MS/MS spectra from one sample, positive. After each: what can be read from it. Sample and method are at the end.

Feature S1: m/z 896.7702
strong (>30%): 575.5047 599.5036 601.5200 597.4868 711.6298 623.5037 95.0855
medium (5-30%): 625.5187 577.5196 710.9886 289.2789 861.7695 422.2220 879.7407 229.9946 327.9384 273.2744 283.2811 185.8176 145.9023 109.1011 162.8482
Ion formula C57H102NO6+; adduct and structure open. Estimated probability 1.00. Elutes at 15.7 min.
Fragment ions: 95.0855: C7H11+; 109.1011: C8H13+; 575.5047: C40H65NO+•; 577.5196: C37H69O4+; 597.4868: C39H65O4+; 599.5036: C39H67O4+; 601.5200: C39H69O4+; 623.5037: C41H67O4+; 625.5187: C41H69O4+; 711.6298: C47H83O4+; 879.7407: C57H99O6+

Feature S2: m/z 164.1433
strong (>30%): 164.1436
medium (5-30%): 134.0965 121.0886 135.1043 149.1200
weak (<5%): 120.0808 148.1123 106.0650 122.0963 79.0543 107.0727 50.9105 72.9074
C11H18N+; most likely C11H17N as [M+H]+. No structure assigned. Estimated probability 0.97. Elutes at 15.7 min.
Fragment ions: 79.0543: C6H7+; 106.0650: C7H8N+; 120.0808: C8H10N+; 121.0886: C8H11N+•; 122.0963: C8H12N+; 134.0965: C9H12N+; 135.1043: C9H13N+•; 148.1123: C10H14N+; 149.1200: C10H15N+•; 164.1436: C11H18N+ (precursor)

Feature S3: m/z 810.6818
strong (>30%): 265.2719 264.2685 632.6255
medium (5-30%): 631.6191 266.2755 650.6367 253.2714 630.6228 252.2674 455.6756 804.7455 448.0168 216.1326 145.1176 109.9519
HexCer 18:1;O2/24:1, C48H91NO8, [M+H]+; hexosylceramide by its class-specific fragments. Elutes at 15.7 min.
Fragment ions: 252.2674: C17H34N+; 264.2685: C18H34N+; 632.6255: C46H80+•; 650.6367: C46H82O+•

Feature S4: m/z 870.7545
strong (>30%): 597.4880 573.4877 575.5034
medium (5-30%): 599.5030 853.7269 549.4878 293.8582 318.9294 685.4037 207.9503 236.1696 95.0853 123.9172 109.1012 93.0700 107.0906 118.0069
Lipid: TG 52:5 (C55H96O6, [M+NH4]+). Only the total of carbons and double bonds is known. Elutes at 15.7 min.
Fragment ions: 93.0700: C7H9+; 95.0853: C7H11+; 109.1012: C8H13+; 549.4878: C35H65O4+; 573.4877: C37H65O4+; 575.5034: C37H67O4+; 597.4880: C39H65O4+; 599.5030: C39H67O4+; 853.7269: C55H97O6+

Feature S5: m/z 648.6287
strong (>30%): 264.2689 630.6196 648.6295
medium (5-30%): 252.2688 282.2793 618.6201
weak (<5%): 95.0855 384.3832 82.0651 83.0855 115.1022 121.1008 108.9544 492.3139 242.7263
ceramide; Cer 18:1;O2/24:1; C42H81NO3; [M+H]+. Double-bond positions are not determined. Elutes at 15.7 min.
Fragment ions: 95.0855: C7H11+; 252.2688: C17H34N+; 264.2689: C18H34N+; 282.2793: C18H36NO+; 384.3832: C24H50NO2+; 648.6295: C42H82NO3+ (precursor)

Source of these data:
Mass spectrometer: Orbitrap Fusion Lumos
Study design: Bifidobacterium longum was grown for 8 hours with or without a bile salt hydrolase inhibitor (GR-7) and with cholic acid and deoxycholic acid. The study examines how inhibiting bile salt hydrolase changes the metabolome, with media and blank controls.
Run details: method: C18 reverse phase, positive ESI, Orbitrap Fusion Lumos; run type: blank
Study: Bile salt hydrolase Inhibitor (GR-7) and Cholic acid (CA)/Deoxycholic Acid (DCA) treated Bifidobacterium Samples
Tags: Bifidobacterium, Bile Acids, GR-7
